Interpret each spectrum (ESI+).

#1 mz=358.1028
72.0449: 0.034, 178.0500: 0.057 C9H8NO3+, 188.0340: 0.168 C10H6NO3+, 201.0655: 0.539 C11H9N2O2+, 229.0605: 0.284 C12H9N2O3+, 231.0760: 0.300 C12H11N2O3+, 259.0709: 1.000 C13H11N2O4+, 358.1028: 0.096 C17H16N3O6+ (precursor)
Call: Ion formula probably C17H16N3O6+. (p = 0.51). Retention time: 3.9 min.

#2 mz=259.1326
55.0185: 0.097 C3H3O+, 57.0341: 0.068 C3H5O+, 69.0704: 0.060 C5H9+, 71.0133: 0.161 C3H3O2+, 71.0496: 0.054 C4H7O+, 73.0290: 0.067 C3H5O2+, 85.0288: 0.058 C4H5O2+, 91.0546: 0.115 C7H7+, 117.0700: 0.465 C9H9+, 129.0698: 0.406 C10H9+, 131.0493: 0.057 C9H7O+, 131.0854: 0.405 C10H11+, 141.0697: 0.178 C11H9+, 143.0853: 0.105 C11H11+, 145.0650: 0.049 C10H9O+, 145.1010: 0.497 C11H13+, 153.0697: 0.070 C12H9+, 155.0853: 1.000 C12H11+, 157.0646: 0.222 C11H9O+, 157.1010: 0.176 C12H13+, 159.0802: 0.359 C11H11O+, 165.0697: 0.410 C13H9+, 167.0852: 0.054 C13H11+, 169.1010: 0.050 C13H13+, 171.1167: 0.045 C13H15+, 173.0959: 0.232 C12H13O+, 183.0802: 0.407 C13H11O+, 185.0957: 0.047 C13H13O+, 185.1322: 0.081 C14H17+, 195.1165: 0.120 C15H15+, 197.0960: 0.046 C14H13O+, 201.0907: 0.089 C13H13O2+, 213.1269: 0.095 C15H17O+, 223.1114: 0.069 C16H15O+, 241.1220: 0.127 C16H17O2+, 259.1326: 0.082 C16H19O3+ (precursor)
Call: The ion is C16H19O3+. (p = 1.00). Retention time: 4.0 min.

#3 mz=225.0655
179.0601: 0.230 C12H7N2+, 207.0550: 0.955 C13H7N2O+, 225.0655: 1.000 C13H9N2O2+ (precursor)
Call: The ion is C13H9N2O2+. Class: Diazanaphthalenes. (p = 1.00). Retention time: 4.0 min.

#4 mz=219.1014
91.0546: 0.282 C7H7+, 105.0701: 0.042 C8H9+, 117.0700: 0.182 C9H9+, 129.0699: 0.098 C10H9+, 131.0491: 0.141 C9H7O+, 131.0854: 0.073 C10H11+, 135.0440: 0.353 C8H7O2+, 141.0697: 0.082 C11H9+, 143.0854: 0.042 C11H11+, 145.1010: 1.000 C11H13+, 153.0697: 0.038, 155.0853: 0.584 C12H11+, 165.0697: 0.191 C13H9+, 173.0959: 0.172 C12H13O+, 183.0802: 0.140 C13H11O+, 219.1012: 0.031 C13H15O3+ (precursor)
Call: The ion is C13H15O3+. (p = 1.00). Retention time: 4.0 min.

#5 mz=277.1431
55.0185: 0.057 C3H3O+, 57.0340: 0.085 C3H5O+, 71.0133: 0.057 C3H3O2+, 71.0498: 0.070 C4H7O+, 85.0289: 0.069 C4H5O2+, 91.0546: 0.396 C7H7+, 117.0700: 0.251 C9H9+, 119.0855: 0.043 C9H11+, 129.0697: 0.283 C10H9+, 131.0491: 0.187 C9H7O+, 131.0855: 0.276 C10H11+, 135.0440: 0.255 C8H7O2+, 141.0697: 0.205 C11H9+, 143.0854: 0.137 C11H11+, 145.0650: 0.058 C10H9O+, 145.1011: 1.000 C11H13+, 153.0703: 0.047, 155.0854: 1.000 C12H11+, 157.0648: 0.151 C11H9O+, 157.1011: 0.124 C12H13+, 159.0803: 0.298 C11H11O+, 165.0697: 0.307 C13H9+, 169.1009: 0.130 C13H13+, 173.0959: 0.492 C12H13O+, 175.1117: 0.129 C12H15O+, 183.0803: 0.457 C13H11O+, 185.0958: 0.052 C13H13O+, 185.1322: 0.071 C14H17+, 195.1165: 0.107 C15H15+, 197.0970: 0.087 C14H13O+, 201.0903: 0.166 C13H13O2+, 213.1262: 0.080, 219.1013: 0.507 C13H15O3+, 237.1122: 0.147 C13H17O4+, 241.1223: 0.128 C16H17O2+, 259.1333: 0.064 C16H19O3+
Call: The ion is C16H21O4+. (p = 0.99). Retention time: 4.0 min.

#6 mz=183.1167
55.0549: 0.037 C4H7+, 72.9375: 0.027, 91.0546: 0.059 C7H7+, 113.9638: 0.108, 129.0700: 0.022, 131.9741: 0.080, 141.0697: 0.611 C11H9+, 142.0777: 0.074 C11H10+•, 143.0853: 0.030 C11H11+, 153.0698: 0.064 C12H9+, 154.0774: 0.067 C12H10+•, 155.0853: 0.630 C12H11+, 159.9689: 0.030, 165.0697: 0.156, 168.0933: 0.180 C13H12+•, 183.1167: 1.000 C14H15+ (precursor)
Call: The ion is C14H15+. (p = 1.00). Retention time: 4.0 min.

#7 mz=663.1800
156.0666: 0.044, 162.0187: 0.109, 180.0682: 0.124 C7H7FN5+, 183.0550: 0.054 C11H7N2O+, 184.0625: 0.102, 187.0710: 0.133 C7H11N2O4+, 208.0629: 0.663, 212.0578: 0.147, 222.0394: 0.213 C10H8NO5+, 226.0733: 1.000, 275.0646: 0.042, 378.0946: 0.031, 390.0921: 0.075, 438.1139: 0.150 C18H20N3O10+
Call: Level 4: C26H27FN8O12 | [M+H]+. Retention time: 4.0 min.

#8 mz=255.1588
57.0705: 0.194 C4H9+, 83.0860: 0.037, 95.0859: 0.075 C7H11+, 107.0859: 0.041 C8H11+, 109.1014: 0.256 C8H13+, 111.0807: 0.054 C7H11O+, 123.1169: 0.030, 125.0961: 0.068 C8H13O+, 135.0806: 0.066 C9H11O+, 137.0960: 0.100 C9H13O+, 139.0752: 0.189 C8H11O2+, 149.1324: 0.176 C11H17+, 151.1480: 0.188 C11H19+, 153.0908: 0.039, 167.1430: 0.126 C11H19O+, 175.1480: 0.036, 191.1428: 0.062 C13H19O+, 193.1585: 0.050 C13H21O+, 195.1378: 1.000 C12H19O2+, 237.0657: 0.074, 255.1583: 0.034 C14H23O4+ (precursor)
Call: C14H23O4+; most likely C14H22O4 as [M+H]+. No structure assigned. (p = 0.91). Retention time: 4.0 min.

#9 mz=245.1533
69.0704: 0.313 C5H9+, 73.0653: 0.068 C4H9O+, 97.0651: 0.049 C6H9O+, 131.0854: 0.107 C10H11+, 143.0854: 1.000 C11H11+, 145.1010: 0.117 C11H13+, 209.1322: 0.139 C16H17+, 227.1427: 0.090 C16H19O+, 245.1532: 0.109 C16H21O2+ (precursor)
Call: The ion is C16H21O2+. (p = 1.00). Retention time: 4.1 min.

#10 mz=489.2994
67.0548: 0.063 C5H7+, 69.0705: 0.127 C5H9+, 71.0498: 0.083 C4H7O+, 79.0547: 0.082 C6H7+, 81.0703: 0.094 C6H9+, 85.0652: 0.107 C5H9O+, 97.0652: 0.060 C6H9O+, 105.0701: 0.273 C8H9+, 117.0699: 0.085 C9H9+, 129.0699: 0.185 C10H9+, 131.0856: 0.084 C10H11+, 141.0698: 0.063 C11H9+, 143.0854: 0.265 C11H11+, 145.1011: 0.072 C11H13+, 155.0856: 0.110 C12H11+, 157.1008: 0.080 C12H13+, 169.1011: 0.228 C13H13+, 181.1013: 0.074 C14H13+, 183.1170: 0.100 C14H15+, 193.1011: 0.179 C15H13+, 195.1167: 0.302 C15H15+, 209.1324: 0.069 C16H17+, 219.1182: 0.057, 259.1476: 0.061 C20H19+, 261.1636: 0.066 C20H21+, 269.1313: 0.075, 283.1469: 0.078, 285.1627: 0.057, 297.1873: 0.097, 351.2112: 0.067, 367.2051: 0.085, 369.2220: 0.184 C27H29O+, 425.2867: 0.069, 435.2681: 0.339 C32H35O+, 453.2782: 1.000 C32H37O2+, 471.2884: 0.121
Call: Ion formula probably C32H41O4+. (p = 0.77). Retention time: 4.1 min.

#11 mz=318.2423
69.0705: 0.196 C5H9+, 73.0652: 0.032, 74.0971: 0.067 C4H12N+, 97.0650: 0.050 C6H9O+, 123.1168: 0.032, 124.1120: 0.091 C8H14N+, 131.0855: 0.087 C10H11+, 138.0493: 0.046, 143.0854: 1.000 C11H11+, 145.1010: 0.119 C11H13+, 202.1070: 0.042, 209.1322: 0.206, 216.1231: 0.031, 227.1425: 0.228, 245.1533: 0.290 C16H21O2+
Call: The ion is C20H32NO2+. (p = 0.97). Retention time: 4.1 min.

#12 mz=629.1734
180.0680: 0.162 C7H7FN5+, 183.0552: 0.033, 184.0629: 0.092, 188.0341: 0.170 C10H6NO3+, 189.0374: 0.034, 207.0552: 0.050 C13H7N2O+, 208.0628: 0.671, 212.0578: 0.164, 225.0656: 0.112 C13H9N2O2+, 226.0731: 1.000, 229.0606: 0.060 C12H9N2O3+, 259.0710: 0.080, 404.1082: 0.099, 405.1115: 0.060
Call: C26H26FN8O10+ fits the precursor and fragments; [M+H]+ of C26H25FN8O10. Structure not assigned. Retention time: 4.1 min.

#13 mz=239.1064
155.0854: 0.078 C12H11+, 165.0697: 0.047 C13H9+, 167.0854: 0.048 C13H11+, 169.1010: 0.082 C13H13+, 178.0775: 0.224 C14H10+•, 179.0853: 0.685 C14H11+, 181.0645: 0.033, 193.1009: 1.000 C15H13+, 195.0802: 0.050 C14H11O+, 197.0959: 0.282 C14H13O+, 211.1115: 0.049 C15H15O+, 221.0957: 0.145 C16H13O+, 239.1062: 0.281 C16H15O2+ (precursor)
Call: The ion is C16H15O2+. (p = 0.99). Retention time: 4.1 min.

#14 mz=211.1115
70.0657: 0.046, 86.0968: 0.056, 115.0545: 0.035, 129.0699: 0.140 C10H9+, 141.0697: 0.247 C11H9+, 152.0618: 0.056, 153.0697: 1.000 C12H9+, 154.0771: 0.056, 155.0854: 0.099 C12H11+, 165.0699: 0.072 C13H9+, 167.0853: 0.767 C13H11+, 168.0931: 0.057, 169.0664: 0.047, 169.1010: 0.825 C13H13+, 178.0775: 0.319 C14H10+•, 181.0643: 0.033, 181.1005: 0.037, 182.0723: 0.040, 183.0803: 0.049 C13H11O+, 183.1171: 0.114 C14H15+, 193.1010: 0.424 C15H13+, 196.0882: 0.096, 211.1115: 0.661 C15H15O+ (precursor)
Call: The ion is C15H15O+. (p = 1.00). Retention time: 4.1 min.

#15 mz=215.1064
74.0970: 0.051, 85.0288: 0.063 C4H5O2+, 129.0698: 0.044 C10H9+, 141.0698: 0.211 C11H9+, 154.0776: 0.089, 155.0854: 1.000 C12H11+, 169.1010: 0.732 C13H13+, 179.0853: 0.060 C14H11+, 197.0958: 0.166 C14H13O+, 215.1064: 0.192 C14H15O2+ (precursor)
Call: C14H15O2+; most likely C14H14O2 as [M+H]+. No structure assigned. (p = 0.75). Retention time: 4.1 min.

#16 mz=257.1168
141.0697: 0.090 C11H9+, 153.0697: 0.095 C12H9+, 155.0853: 0.271 C12H11+, 167.0853: 0.166 C13H11+, 169.1009: 0.332 C13H13+, 178.0775: 0.090, 179.0853: 0.209 C14H11+, 181.0644: 0.043 C13H9O+, 193.1009: 0.416 C15H13+, 195.0803: 0.098 C14H11O+, 197.0958: 1.000 C14H13O+, 211.1114: 0.204 C15H15O+, 215.1066: 0.031, 221.0957: 0.063 C16H13O+, 239.1062: 0.149 C16H15O2+, 257.1167: 0.084 C16H17O3+ (precursor)
Call: The ion is C16H17O3+. (p = 1.00). Retention time: 4.1 min.

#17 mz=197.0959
55.0185: 0.024 C3H3O+, 70.0657: 0.016, 72.0813: 0.021, 91.0546: 0.015 C7H7+, 115.0543: 0.019 C9H7+, 129.0699: 0.023 C10H9+, 141.0697: 0.156 C11H9+, 153.0697: 0.025 C12H9+, 154.0775: 0.061 C12H10+•, 155.0853: 0.256 C12H11+, 167.0854: 0.073 C13H11+, 169.1010: 0.221 C13H13+, 178.0776: 0.056, 179.0853: 0.334 C14H11+, 181.0646: 0.012, 182.0724: 0.071 C13H10O+•, 195.0802: 0.052, 197.0958: 1.000 C14H13O+ (precursor)
Call: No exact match. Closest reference: 8-hydroxy-3-(4-oxopentyl)-3,4-dihydroisochromen-1-one, CC(=O)CCCC1Cc2cccc(O)c2C(=O)O1 ([M+H-2H2O]+ 213.0910), shifted by -15.9949 (-O). That gives C14H13O+. The formula is firmer than the structure. Possibly an in-source product of scan 13. Retention time: 4.1 min.

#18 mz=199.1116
55.0185: 0.026 C3H3O+, 55.0549: 0.018, 71.0497: 0.017, 74.0970: 0.057, 83.0496: 0.033 C5H7O+, 91.0547: 0.028 C7H7+, 100.0759: 0.016, 115.0543: 0.019, 117.0701: 0.036 C9H9+, 129.0699: 0.396 C10H9+, 141.0698: 0.060 C11H9+, 143.0855: 0.113 C11H11+, 153.0697: 0.020 C12H9+, 155.0854: 0.080 C12H11+, 165.0699: 0.025 C13H9+, 166.0776: 0.124 C13H10+•, 169.1010: 0.022 C13H13+, 171.0811: 0.017, 171.1167: 0.133 C13H15+, 179.0855: 0.026, 181.1010: 0.500 C14H13+, 199.1115: 1.000 C14H15O+ (precursor)
Call: The ion is C14H15O+. (p = 1.00). Retention time: 4.1 min.

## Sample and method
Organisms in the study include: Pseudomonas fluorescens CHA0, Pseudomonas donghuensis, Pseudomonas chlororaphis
Acquired on: Q Exactive HF
Preparation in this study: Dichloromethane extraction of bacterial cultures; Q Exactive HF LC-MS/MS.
Sample: extract: dichloromethane
Title: Soil Pseudomonas - GAC signal identification
Repository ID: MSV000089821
